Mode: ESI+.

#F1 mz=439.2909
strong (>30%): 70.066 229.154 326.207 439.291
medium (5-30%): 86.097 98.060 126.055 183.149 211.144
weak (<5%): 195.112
C22H39N4O5+; most likely C22H38N4O5 as [M+H]+. No structure assigned. Likely class: Polypeptides. Estimated probability 1.00. tR 1.7 min.
Fragment ions: m/z 70.066 C4H8N+; m/z 86.097 C5H12N+; m/z 98.060 C5H8NO+; m/z 126.055 C6H8NO2+; m/z 183.149 C10H19N2O+; m/z 211.144 C11H19N2O2+; m/z 229.154 C11H21N2O3+; m/z 326.207 C16H28N3O4+ (C6H11NO lost); m/z 439.291 precursor
Possible structures for C22H38N4O5 [M+H]+ (probability): CC(C)CC(N)C(=O)N1CCCC1C(=O)N1CCCC1C(=O)NC(CC(C)C)C(=O)O 0.04; CCC(C)C(NC(=O)C1CCCN1C(=O)C1CCCN1C(=O)C(N)CC(C)C)C(=O)O (in silico) 0.04; CCC(C)C(N)C(=O)N1CCCC1C(=O)N1CCCC1C(=O)NC(C(=O)O)C(C)CC (in silico) 0.03; CCC(C)C(N)C(=O)N1CCCC1C(=O)N1CCCC1C(=O)NC(CC(C)C)C(=O)O (in silico) 0.03; something else 0.86

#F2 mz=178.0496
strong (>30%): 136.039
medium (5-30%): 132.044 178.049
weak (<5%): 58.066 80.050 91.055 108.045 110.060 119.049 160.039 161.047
C9H8NO3+; most likely C9H7NO3 as [M+H]+. No structure assigned. Estimated probability 0.90. tR 1.7 min.
Fragment ions: m/z 119.049 C8H7O+ (CHNO2 lost); m/z 132.044 C8H6NO+ (CH2O2 lost); m/z 136.039 C7H6NO2+ (C2H2O lost); m/z 178.049 precursor
Possible structures for C9H7NO3 [M+H]+ (probability): 1,4-dihydroxyquinolin-2-one, O=c1cc(O)c2ccccc2n1O 0.19; 4,6-dihydroxy-1H-quinolin-2-one, O=c1cc(O)c2cc(O)ccc2[nH]1 0.03; something else 0.78

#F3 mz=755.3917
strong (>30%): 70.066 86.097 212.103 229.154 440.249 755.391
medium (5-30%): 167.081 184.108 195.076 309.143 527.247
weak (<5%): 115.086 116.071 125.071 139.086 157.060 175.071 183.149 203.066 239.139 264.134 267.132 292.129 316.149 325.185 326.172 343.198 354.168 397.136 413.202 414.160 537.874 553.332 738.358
C33H55N8O12+; most likely C33H54N8O12 as [M+H]+. No structure assigned. Estimated probability 0.94. tR 1.7 min.
Fragment ions: m/z 70.066 C4H8N+; m/z 86.097 C5H12N+; m/z 125.071 C6H9N2O+; m/z 167.081 C8H11N2O2+; m/z 184.108 C8H14N3O2+; m/z 195.076 C9H11N2O3+; m/z 212.103 C9H14N3O3+; m/z 229.154 C11H21N2O3+; m/z 264.134 C13H18N3O3+; m/z 755.391 precursor

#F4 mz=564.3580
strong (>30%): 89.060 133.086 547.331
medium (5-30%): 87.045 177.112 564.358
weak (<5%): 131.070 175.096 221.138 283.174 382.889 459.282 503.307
Neutral formula C24H50O13 ([M+NH4]+); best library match dodecaethylene glycol, SMILES OCCOCCOCCOCCOCCOCCOCCOCCOCCOCCOCCOCCO. (Organic oxygen compounds > Organooxygen compounds). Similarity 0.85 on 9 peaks. tR 1.7 min.
Fragment ions: m/z 87.045 C4H7O2+; m/z 89.060 C4H9O2+ from *CCOCCO; m/z 131.070 C6H11O3+; m/z 133.086 C6H13O3+ from *CCOCCOCCO; m/z 175.096 C8H15O4+; m/z 177.112 C8H17O4+ from *CCOCCOCCOCCO; m/z 221.138 C10H21O5+ from *CCOCCOCCOCCOCCO; m/z 503.307 C22H47O12+ from *OCCOCCOCCOCCOCCOCCOCCOCCOCCOCCOCCO; m/z 547.331 C24H51O13+ (NH3 lost); m/z 564.358 precursor

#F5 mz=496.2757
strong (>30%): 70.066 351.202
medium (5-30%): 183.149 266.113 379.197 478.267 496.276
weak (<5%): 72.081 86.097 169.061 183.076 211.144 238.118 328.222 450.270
C23H38N5O7+; most likely C23H37N5O7 as [M+H]+. No structure assigned. Likely class: Polypeptides. Estimated probability 0.94. tR 1.7 min.
Fragment ions: m/z 70.066 C4H8N+; m/z 183.076 C8H11N2O3+; m/z 183.149 C10H19N2O+; m/z 266.113 C12H16N3O4+; m/z 351.202 C17H27N4O4+ (C6H11NO3 lost); m/z 379.197 C18H27N4O5+ (C5H11NO2 lost); m/z 478.267 C23H36N5O6+ (H2O lost); m/z 496.276 precursor
Possible structures for C23H37N5O7 [M+H]+ (probability): CCC(C)C(NC(=O)C1CCCN1C(=O)CNC(=O)C1CCC(=O)N1)C(=O)NC(C(=O)O)C(C)C (in silico) 0.08; CC(C)CC(NC(=O)C1CCCN1C(=O)CNC(=O)C1CCC(=O)N1)C(=O)NC(C(=O)O)C(C)C (in silico) 0.06; something else 0.86

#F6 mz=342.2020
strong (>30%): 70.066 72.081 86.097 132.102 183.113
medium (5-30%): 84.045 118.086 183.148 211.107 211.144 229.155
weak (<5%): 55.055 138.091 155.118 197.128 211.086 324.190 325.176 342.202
C16H28N3O5+; most likely C16H27N3O5 as [M+H]+. No structure assigned. Likely class: Carboxylic acids and derivatives. Estimated probability 0.82. tR 1.7 min.
Fragment ions: m/z 70.066 C4H8N+; m/z 72.081 C4H10N+; m/z 84.045 C4H6NO+; m/z 86.097 C5H12N+; m/z 118.086 C5H12NO2+; m/z 132.102 C6H14NO2+; m/z 138.091 C8H12NO+; m/z 155.118 C8H15N2O+ (C8H13NO4 lost); m/z 183.113 C9H15N2O2+ (C7H13NO3 lost); m/z 211.107 C10H15N2O3+ (C6H13NO2 lost); m/z 211.144 C11H19N2O2+ (C5H9NO3 lost); m/z 229.155 C11H21N2O3+ (C5H7NO2 lost); m/z 342.202 precursor
Possible structures for C16H27N3O5 [M+H]+ (probability): CC(C)CC(NC(=O)C(NC(=O)C1CCC(=O)N1)C(C)C)C(=O)O (in silico) 0.09; CCC(C)C(NC(=O)C(NC(=O)C1CCC(=O)N1)C(C)C)C(=O)O (in silico) 0.04; something else 0.87

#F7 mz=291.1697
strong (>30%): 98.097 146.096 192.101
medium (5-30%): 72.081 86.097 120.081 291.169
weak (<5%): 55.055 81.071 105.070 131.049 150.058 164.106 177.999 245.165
C16H23N2O3+; most likely C16H22N2O3 as [M+H]+. No structure assigned. Estimated probability 0.89. tR 1.7 min.
Fragment ions: m/z 72.081 C4H10N+; m/z 86.097 C5H12N+; m/z 98.097 C6H12N+ (C10H11NO3 lost); m/z 120.081 C8H10N+ (C8H13NO3 lost); m/z 146.096 C10H12N+ (C6H11NO3 lost); m/z 192.101 C11H14NO2+ (C5H9NO lost); m/z 291.169 precursor

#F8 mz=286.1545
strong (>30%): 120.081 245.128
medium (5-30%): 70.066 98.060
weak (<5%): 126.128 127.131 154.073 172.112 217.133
Tentative composition C16H20N3O2+. Estimated probability 0.79. tR 1.7 min.
Fragment ions: m/z 70.066 C4H8N+; m/z 98.060 C5H8NO+ (C11H12N2O lost); m/z 120.081 C8H10N+ (C8H10N2O2 lost); m/z 217.133 C13H17N2O+ (C3H3NO lost); m/z 245.128 C14H17N2O2+ (C2H3N lost)

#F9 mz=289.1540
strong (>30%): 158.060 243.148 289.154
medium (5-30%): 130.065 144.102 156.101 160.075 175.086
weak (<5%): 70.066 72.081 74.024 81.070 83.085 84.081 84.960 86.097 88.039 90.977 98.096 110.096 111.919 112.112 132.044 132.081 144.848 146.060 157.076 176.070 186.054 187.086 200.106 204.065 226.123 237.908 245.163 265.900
C16H21N2O3+; most likely C16H20N2O3 as [M+H]+. No structure assigned. Likely class: Carboxylic acids and derivatives. Estimated probability 0.82. tR 1.7 min.
Fragment ions: m/z 86.097 C5H12N+; m/z 112.112 C7H14N+ (C9H7NO3 lost); m/z 130.065 C9H8N+ (C7H13NO3 lost); m/z 132.044 C8H6NO+ (C8H15NO2 lost); m/z 144.102 C7H14NO2+ (C9H7NO lost); m/z 156.101 C8H14NO2+ (C8H7NO lost); m/z 158.060 C10H8NO+ (C6H13NO2 lost); m/z 160.075 C10H10NO+ (C6H11NO2 lost); m/z 175.086 C10H11N2O+ (C6H10O2 lost); m/z 176.070 C10H10NO2+ (C6H11NO lost); m/z 187.086 C11H11N2O+ (C5H10O2 lost); m/z 243.148 C15H19N2O+ (CH2O2 lost); m/z 289.154 precursor

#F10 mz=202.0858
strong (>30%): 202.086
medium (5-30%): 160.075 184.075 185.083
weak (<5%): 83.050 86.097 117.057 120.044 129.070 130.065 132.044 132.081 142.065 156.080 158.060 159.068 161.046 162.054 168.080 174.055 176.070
Precursor ion composition C12H12NO2+; no structure assigned. tR 1.7 min.
Fragment ions: m/z 83.050 C5H7O+ (C7H5NO lost); m/z 129.070 C10H9+ (C2H3NO2 lost); m/z 130.065 C9H8N+ (C3H4O2 lost); m/z 132.044 C8H6NO+ (C4H6O lost); m/z 132.081 C9H10N+ (C3H2O2 lost); m/z 142.065 C10H8N+ (C2H4O2 lost); m/z 156.080 C11H10N+ (CH2O2 lost); m/z 158.060 C10H8NO+ (C2H4O lost); m/z 159.068 C10H9NO+•; m/z 160.075 C10H10NO+ (C2H2O lost); m/z 162.054 C9H8NO2+ (C3H4 lost); m/z 174.055 C10H8NO2+ (C2H4 lost); m/z 184.075 C12H10NO+ (H2O lost); m/z 185.083 C12H11NO+•; m/z 202.086 precursor

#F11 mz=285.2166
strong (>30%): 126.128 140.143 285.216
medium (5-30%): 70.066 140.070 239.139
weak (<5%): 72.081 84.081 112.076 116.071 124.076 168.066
Ion formula C15H29N2O3+; adduct and structure open. Likely class: Carboxylic acids and derivatives. Estimated probability 0.99. tR 1.7 min.
Fragment ions: m/z 70.066 C4H8N+; m/z 84.081 C5H10N+; m/z 126.128 C8H16N+ (C7H13NO3 lost); m/z 140.070 C7H10NO2+ (C8H19NO lost); m/z 140.143 C9H18N+ (C6H11NO3 lost); m/z 285.216 precursor

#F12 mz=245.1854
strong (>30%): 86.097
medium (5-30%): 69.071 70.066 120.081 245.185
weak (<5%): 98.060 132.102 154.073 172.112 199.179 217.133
C12H25N2O3+; most likely C12H24N2O3 as [M+H]+. No structure assigned. Likely class: Carboxylic acids and derivatives. Estimated probability 0.99. tR 1.8 min.
Fragment ions: m/z 69.071 C5H9+ (C7H16N2O3 lost); m/z 70.066 C4H8N+ (C8H17NO3 lost); m/z 86.097 C5H12N+ (C7H13NO3 lost); m/z 120.081 C8H10N+ (C4H15NO3 lost); m/z 245.185 precursor
Possible structures for C12H24N2O3 [M+H]+ (probability): Isoleucylisoleucine, CCC(C)C(N)C(=O)NC(C(=O)O)C(C)CC 0.08; H-Leu-Ile-OH, CCC(C)C(NC(=O)C(N)CC(C)C)C(=O)O 0.06; Leucylleucine, CC(C)CC(N)C(=O)NC(CC(C)C)C(=O)O 0.05; H-Ile-Leu-OH, CCC(C)C(N)C(=O)NC(CC(C)C)C(=O)O 0.04; something else 0.77

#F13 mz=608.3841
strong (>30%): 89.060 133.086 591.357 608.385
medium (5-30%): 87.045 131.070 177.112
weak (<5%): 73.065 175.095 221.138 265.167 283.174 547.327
[M+NH4]+ of C26H54O14. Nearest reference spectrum HO-PEG13-OH, OCCOCCOCCOCCOCCOCCOCCOCCOCCOCCOCCOCCOCCO; the fit is partial, so an isomer is as likely. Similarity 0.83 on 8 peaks. tR 1.8 min.
Fragment ions: m/z 73.065 C4H9O+; m/z 87.045 C4H7O2+; m/z 89.060 C4H9O2+; m/z 133.086 C6H13O3+; m/z 177.112 C8H17O4+; m/z 221.138 C10H21O5+; m/z 608.385 precursor

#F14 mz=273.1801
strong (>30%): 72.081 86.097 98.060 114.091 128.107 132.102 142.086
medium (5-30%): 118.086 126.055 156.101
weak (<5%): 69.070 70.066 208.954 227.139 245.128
C13H25N2O4+; most likely C13H24N2O4 as [M+H]+. No structure assigned. Likely class: Carboxylic acids and derivatives. Estimated probability 0.99. tR 1.8 min.
Fragment ions: m/z 72.081 C4H10N+; m/z 86.097 C5H12N+ (C8H13NO4 lost); m/z 98.060 C5H8NO+ (C8H17NO3 lost); m/z 114.091 C6H12NO+ (C7H13NO3 lost); m/z 118.086 C5H12NO2+ (C8H13NO2 lost); m/z 126.055 C6H8NO2+ (C7H17NO2 lost); m/z 128.107 C7H14NO+ (C6H11NO3 lost); m/z 132.102 C6H14NO2+ (C7H11NO2 lost); m/z 142.086 C7H12NO2+ (C6H13NO2 lost); m/z 156.101 C8H14NO2+ (C5H11NO2 lost)
Possible structures for C13H24N2O4 [M+H]+ (probability): CC(=O)NC(CC(C)C)C(=O)NC(C(=O)O)C(C)C 0.05; CCC(C)C(NC(C)=O)C(=O)NC(C(=O)O)C(C)C (in silico) 0.05; CC(=O)NC(C(=O)NC(CC(C)C)C(=O)O)C(C)C 0.04; something else 0.86

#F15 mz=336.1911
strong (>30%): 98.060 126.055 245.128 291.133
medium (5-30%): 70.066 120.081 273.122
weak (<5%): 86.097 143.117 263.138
Ion formula C17H26N3O4+; adduct and structure open. Estimated probability 0.98. tR 1.8 min.
Fragment ions: m/z 70.066 C4H8N+; m/z 98.060 C5H8NO+; m/z 120.081 C8H10N+; m/z 126.055 C6H8NO2+; m/z 245.128 C14H17N2O2+ (C3H9NO2 lost); m/z 273.122 C15H17N2O3+ (C2H9NO lost); m/z 291.133 C15H19N2O4+ (C2H7N lost)

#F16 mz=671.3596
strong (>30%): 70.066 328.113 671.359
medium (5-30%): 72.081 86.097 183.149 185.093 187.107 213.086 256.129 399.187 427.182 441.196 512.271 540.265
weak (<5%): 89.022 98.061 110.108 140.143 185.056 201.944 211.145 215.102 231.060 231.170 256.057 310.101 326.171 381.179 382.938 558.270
C30H51N6O11+; most likely C30H50N6O11 as [M+H]+. No structure assigned. Estimated probability 0.98. tR 1.8 min.
Fragment ions: m/z 70.066 C4H8N+; m/z 72.081 C4H10N+; m/z 86.097 C5H12N+; m/z 183.149 C10H19N2O+; m/z 185.093 C8H13N2O3+; m/z 187.107 C8H15N2O3+; m/z 213.086 C9H13N2O4+; m/z 256.129 C11H18N3O4+; m/z 326.171 C15H24N3O5+; m/z 427.182 C18H27N4O8+; m/z 441.196 C19H29N4O8+; m/z 512.271 C23H38N5O8+ (C7H13NO3 lost); m/z 540.265 C24H38N5O9+ (C6H13NO2 lost); m/z 671.359 precursor

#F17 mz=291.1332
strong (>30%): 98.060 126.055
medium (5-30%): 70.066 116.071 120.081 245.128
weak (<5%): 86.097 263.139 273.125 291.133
Ion formula C15H19N2O4+; adduct and structure open. Likely class: Carboxylic acids and derivatives. Estimated probability 1.00. May be an in-source fragment of F15. tR 1.8 min.
Fragment ions: m/z 70.066 C4H8N+; m/z 98.060 C5H8NO+ (C10H11NO3 lost); m/z 116.071 C5H10NO2+ (C10H9NO2 lost); m/z 120.081 C8H10N+ (C7H9NO4 lost); m/z 126.055 C6H8NO2+ (C9H11NO2 lost); m/z 245.128 C14H17N2O2+ (CH2O2 lost); m/z 291.133 precursor

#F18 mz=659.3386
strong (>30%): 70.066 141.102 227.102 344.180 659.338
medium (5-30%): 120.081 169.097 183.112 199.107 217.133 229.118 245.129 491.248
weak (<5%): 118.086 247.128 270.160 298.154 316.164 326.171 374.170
C32H47N6O9+; most likely C32H46N6O9 as [M+H]+. No structure assigned. Estimated probability 1.00. tR 1.8 min.
Fragment ions: m/z 70.066 C4H8N+; m/z 120.081 C8H10N+; m/z 141.102 C7H13N2O+; m/z 169.097 C8H13N2O2+; m/z 183.112 C9H15N2O2+; m/z 199.107 C9H15N2O3+; m/z 227.102 C10H15N2O4+; m/z 229.118 C10H17N2O4+; m/z 491.248 C19H35N6O9+ (C13H12 lost); m/z 659.338 precursor
Possible structures for C32H46N6O9 [M+H]+ (probability): CC(N)C(=O)N1CCCC1C(=O)NC(Cc1ccccc1)C(=O)N1CCCC1C(=O)NC(CCC(=O)O)C(=O)NC(C(=O)O)C(C)C (in silico) 0.24; something else 0.76

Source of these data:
MS platform: Q Exactive Focus
Preparation in this study: UHPLC-HRMS on a Q Exactive Focus in positive ionisation mode.
Method: UHPLC-HRMS Q Exactive Focus positive mode
Run type: pooled QC
Dataset: PA M1 PA14 dataset workshop material
Accession: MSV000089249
